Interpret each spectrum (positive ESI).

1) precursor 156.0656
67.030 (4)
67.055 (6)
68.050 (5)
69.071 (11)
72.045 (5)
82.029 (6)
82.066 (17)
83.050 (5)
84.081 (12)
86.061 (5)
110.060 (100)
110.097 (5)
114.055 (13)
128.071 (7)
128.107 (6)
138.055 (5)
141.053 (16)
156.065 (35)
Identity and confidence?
Ion formula C7H10NO3+; adduct and structure open. Retention time: 0.1 min.
Peak assignments: 156.065 = C7H10NO3+ (precursor); 138.055 = C7H8NO2+ (loss of H2O); 128.071 = C6H10NO2+ (loss of CO); 114.055 = C5H8NO2+ (loss of C2H2O); 110.060 = C6H8NO+ (loss of CH2O2); 86.061 = C4H8NO+ (loss of C3H2O2); 84.081 = C5H10N+ (loss of C2O3); 83.050 = C5H7O+ (loss of C2H3NO2); 82.066 = C5H8N+ (loss of C2H2O3); 82.029 = C4H4NO+ (loss of C3H6O2); 72.045 = C3H6NO+ (loss of C4H4O2); 69.071 = C5H9+ (loss of C2HNO3); 68.050 = C4H6N+ (loss of C3H4O3); 67.055 = C5H7+ (loss of C2H3NO3)

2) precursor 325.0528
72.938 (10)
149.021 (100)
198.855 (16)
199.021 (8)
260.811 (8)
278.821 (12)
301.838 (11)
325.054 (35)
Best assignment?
C12H14NaO9+; most likely C12H14O9 as [M+Na]+. No structure assigned. Retention time: 0.7 min.
Peak assignments: 325.054 = C12H14NaO9+ (precursor); 199.021 = C6H8NaO6+ (loss of C6H6O3); 149.021 = C6H6NaO3+ (loss of C6H8O6)

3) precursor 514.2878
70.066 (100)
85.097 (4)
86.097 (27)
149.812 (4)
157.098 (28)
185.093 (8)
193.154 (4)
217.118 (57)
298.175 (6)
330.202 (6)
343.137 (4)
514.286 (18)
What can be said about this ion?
C23H40N5O8+; most likely C23H39N5O8 as [M+H]+. No structure assigned. Class: Polypeptides. Retention time: 2.8 min.
Peak assignments: 514.286 = C23H40N5O8+ (precursor); 330.202 = C15H28N3O5+ (loss of C8H12N2O3); 217.118 = C9H17N2O4+; 185.093 = C8H13N2O3+; 157.098 = C7H13N2O2+; 86.097 = C5H12N+; 70.066 = C4H8N+

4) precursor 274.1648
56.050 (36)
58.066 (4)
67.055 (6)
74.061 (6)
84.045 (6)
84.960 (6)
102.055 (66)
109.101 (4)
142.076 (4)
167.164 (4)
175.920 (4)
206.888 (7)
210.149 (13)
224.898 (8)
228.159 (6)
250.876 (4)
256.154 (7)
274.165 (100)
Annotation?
C13H24NO5+; most likely C13H23NO5 as [M+H]+. No structure assigned. Class: Carboxylic acids and derivatives. Retention time: 3.3 min.
Peak assignments: 274.165 = C13H24NO5+ (precursor); 256.154 = C13H22NO4+ (loss of H2O); 228.159 = C12H22NO3+ (loss of CH2O2); 210.149 = C12H20NO2+ (loss of CH2O2 + H2O); 109.101 = C8H13+ (loss of C5H11NO5); 102.055 = C4H8NO2+ (loss of C9H16O3); 84.045 = C4H6NO+ (loss of C9H18O4); 74.061 = C3H8NO+; 67.055 = C5H7+; 58.066 = C3H8N+; 56.050 = C3H6N+

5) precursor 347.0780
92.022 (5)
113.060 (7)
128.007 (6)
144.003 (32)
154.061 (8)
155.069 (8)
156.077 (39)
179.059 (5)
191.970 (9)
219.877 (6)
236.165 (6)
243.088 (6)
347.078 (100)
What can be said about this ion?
C13H16N4NaO4S+; most likely C13H16N4O4S as [M+Na]+. No structure assigned. This ion alone may not settle the call. Retention time: 4.9 min.
Peak assignments: 347.078 = C13H16N4NaO4S+ (precursor); 179.059 = C10H8N2Na+ (loss of C3H8N2O4S); 156.077 = C6H10N3O2+ (loss of C7H6NNaO2S); 155.069 = C6H12NaO3+ (loss of C7H4N4OS); 113.060 = C6H9O2+

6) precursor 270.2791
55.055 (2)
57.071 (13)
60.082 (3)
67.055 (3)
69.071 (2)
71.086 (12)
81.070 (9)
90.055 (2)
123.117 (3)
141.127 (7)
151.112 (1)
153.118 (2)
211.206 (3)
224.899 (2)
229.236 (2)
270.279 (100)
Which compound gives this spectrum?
Best ion formula, uncertain: C17H36NO+. Retention time: 5.2 min.
Ranked candidates for C17H36NO [M]+: CCCCCCCCC(=O)CCCCC[N+](C)(C)C (in silico): 21%; none of these: 79%
Peak assignments: 270.279 = C17H36NO+ (precursor); 211.206 = C14H27O+ (loss of C3H9N); 141.127 = C9H17O+ (loss of C8H19N); 123.117 = C9H15+ (loss of C8H21NO); 81.070 = C6H9+ (loss of C11H27NO); 71.086 = C5H11+ (loss of C12H25NO); 69.071 = C5H9+; 67.055 = C5H7+; 60.082 = C3H10N+; 57.071 = C4H9+; 55.055 = C4H7+

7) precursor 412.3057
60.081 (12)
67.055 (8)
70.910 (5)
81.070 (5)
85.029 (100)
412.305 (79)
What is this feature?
CAR 16:2;O, C23H41NO5, [M+H]+; acylcarnitine by its class-specific fragments. Retention time: 5.5 min.
Peak assignments: 412.305 = C23H42NO5+ (precursor); 85.029 = C4H5O2+; 81.070 = C6H9+; 67.055 = C5H7+; 60.081 = C3H10N+

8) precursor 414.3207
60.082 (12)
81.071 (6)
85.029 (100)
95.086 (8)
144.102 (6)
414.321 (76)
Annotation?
Lipid: CAR 16:1;O (C23H43NO5, [M+H]+). Retention time: 5.7 min.
Peak assignments: 414.321 = C23H44NO5+ (precursor); 144.102 = C7H14NO2+; 95.086 = C7H11+; 85.029 = C4H5O2+; 81.071 = C6H9+; 60.082 = C3H10N+

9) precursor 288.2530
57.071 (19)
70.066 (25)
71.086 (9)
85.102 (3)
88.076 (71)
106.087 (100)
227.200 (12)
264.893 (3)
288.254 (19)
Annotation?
Neutral formula C16H33NO3 ([M+H]+); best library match Lauryl diethanolamide, SMILES CCCCCCCCCCCC(=O)N(CCO)CCO. Branching and double-bond position are not determined by this spectrum. Class: Fatty Acyls. Retention time: 6.0 min.
Peak assignments: 288.254 = C16H34NO3+ (precursor); 227.200 = C14H27O2+ (loss of C2H7NO); 106.087 = C4H12NO2+ (loss of C12H22O); 88.076 = C4H10NO+; 71.086 = C5H11+; 70.066 = C4H8N+; 57.071 = C4H9+

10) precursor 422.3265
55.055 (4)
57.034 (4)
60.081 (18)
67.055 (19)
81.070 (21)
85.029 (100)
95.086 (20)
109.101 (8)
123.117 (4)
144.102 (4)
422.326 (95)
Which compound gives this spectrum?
Ion formula C25H44NO4+; adduct and structure open. Class: Fatty Acyls. Retention time: 6.2 min.
Peak assignments: 422.326 = C25H44NO4+ (precursor); 109.101 = C8H13+; 95.086 = C7H11+; 85.029 = C4H5O2+; 81.070 = C6H9+; 67.055 = C5H7+; 60.081 = C3H10N+; 55.055 = C4H7+

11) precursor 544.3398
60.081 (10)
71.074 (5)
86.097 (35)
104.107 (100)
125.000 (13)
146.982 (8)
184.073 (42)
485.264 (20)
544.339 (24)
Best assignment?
[M+Na]+ of LPC 18:1, C26H52NO7P. This ion alone may not settle the call. Retention time: 6.7 min.
Peak assignments: 544.339 = C26H52NNaO7P+ (precursor); 485.264 = C23H43NaO7P+ (loss of C3H9N); 146.982 = C2H5NaO4P+; 104.107 = C5H14NO+; 86.097 = C5H12N+; 60.081 = C3H10N+

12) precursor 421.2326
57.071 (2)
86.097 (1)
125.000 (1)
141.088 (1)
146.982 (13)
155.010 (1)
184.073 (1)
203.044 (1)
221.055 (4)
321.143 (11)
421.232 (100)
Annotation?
C18H39NaO7P+; most likely C18H39O7P as [M+Na]+. No structure assigned. Class: Organic phosphoric acids and derivatives. Retention time: 7.0 min.
Ranked candidates for C18H39O7P [M+Na]+: Tri(butoxyethyl)phosphate, CCCCOCCOP(=O)(OCCOCCCC)OCCOCCCC: 17%; none of these: 83%
Peak assignments: 421.232 = C18H39NaO7P+ (precursor); 321.143 = C12H27NaO6P+ (loss of C6H12O); 221.055 = C6H15NaO5P+; 203.044 = C6H13NaO4P+; 146.982 = C2H5NaO4P+; 141.088 = C6H14NaO2+; 57.071 = C4H9+

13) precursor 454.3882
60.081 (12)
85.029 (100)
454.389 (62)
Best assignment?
Ion formula C27H52NO4+; adduct and structure open. Class: Fatty Acyls. Retention time: 7.2 min.
Peak assignments: 454.389 = C27H52NO4+ (precursor); 85.029 = C4H5O2+; 60.081 = C3H10N+

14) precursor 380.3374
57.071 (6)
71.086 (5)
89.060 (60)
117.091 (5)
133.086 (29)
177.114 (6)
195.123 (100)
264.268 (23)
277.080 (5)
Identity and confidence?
Ion formula C20H46NO5+; adduct and structure open. Class: Organooxygen compounds. Retention time: 7.4 min.
Peak assignments: 264.268 = C18H34N+ (loss of C2H12O5); 195.123 = C8H19O5+ (loss of C12H27N); 117.091 = C6H13O2+; 71.086 = C5H11+; 57.071 = C4H9+

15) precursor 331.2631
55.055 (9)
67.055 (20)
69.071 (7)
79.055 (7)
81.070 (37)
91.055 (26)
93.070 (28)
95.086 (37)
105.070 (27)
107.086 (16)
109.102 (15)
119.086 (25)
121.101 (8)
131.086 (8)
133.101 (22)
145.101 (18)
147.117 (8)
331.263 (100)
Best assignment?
Ion formula C22H35O2+; adduct and structure open. Class: Fatty Acyls. Retention time: 8.4 min.
Peak assignments: 331.263 = C22H35O2+ (precursor); 147.117 = C11H15+ (loss of C11H20O2); 145.101 = C11H13+ (loss of C11H22O2); 133.101 = C10H13+ (loss of C12H22O2); 131.086 = C10H11+; 121.101 = C9H13+; 119.086 = C9H11+; 109.102 = C8H13+; 107.086 = C8H11+; 105.070 = C8H9+; 95.086 = C7H11+; 93.070 = C7H9+; 91.055 = C7H7+; 81.070 = C6H9+; 79.055 = C6H7+; 69.071 = C5H9+; 67.055 = C5H7+; 55.055 = C4H7+

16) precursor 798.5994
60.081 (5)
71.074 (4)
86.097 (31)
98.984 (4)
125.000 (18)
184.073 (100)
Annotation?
Ion formula C45H85NO8P+; adduct and structure open. Class: Glycerophospholipids. Retention time: 8.5 min.
Peak assignments: 184.073 = C5H15NO4P+; 125.000 = C2H6O4P+; 86.097 = C5H12N+; 60.081 = C3H10N+

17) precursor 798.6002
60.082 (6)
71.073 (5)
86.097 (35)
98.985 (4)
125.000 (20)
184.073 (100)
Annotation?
Ion formula C45H85NO8P+; adduct and structure open. Class: Glycerophospholipids. Retention time: 9.0 min.
Peak assignments: 184.073 = C5H15NO4P+; 125.000 = C2H6O4P+; 86.097 = C5H12N+; 60.082 = C3H10N+

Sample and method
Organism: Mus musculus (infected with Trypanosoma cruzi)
Acquired on: Q Exactive
Study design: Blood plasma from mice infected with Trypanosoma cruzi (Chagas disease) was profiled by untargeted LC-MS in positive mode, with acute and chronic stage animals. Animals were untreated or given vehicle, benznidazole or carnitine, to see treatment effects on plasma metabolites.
Latitude and longitude as deposited: 35.19 N, 97.44 W
Material: blood plasma
Health: acute Chagas disease
Treatment: vehicle
Method: polar C18, positive mode, Q Exactive
Extract: methanol (100%)
Data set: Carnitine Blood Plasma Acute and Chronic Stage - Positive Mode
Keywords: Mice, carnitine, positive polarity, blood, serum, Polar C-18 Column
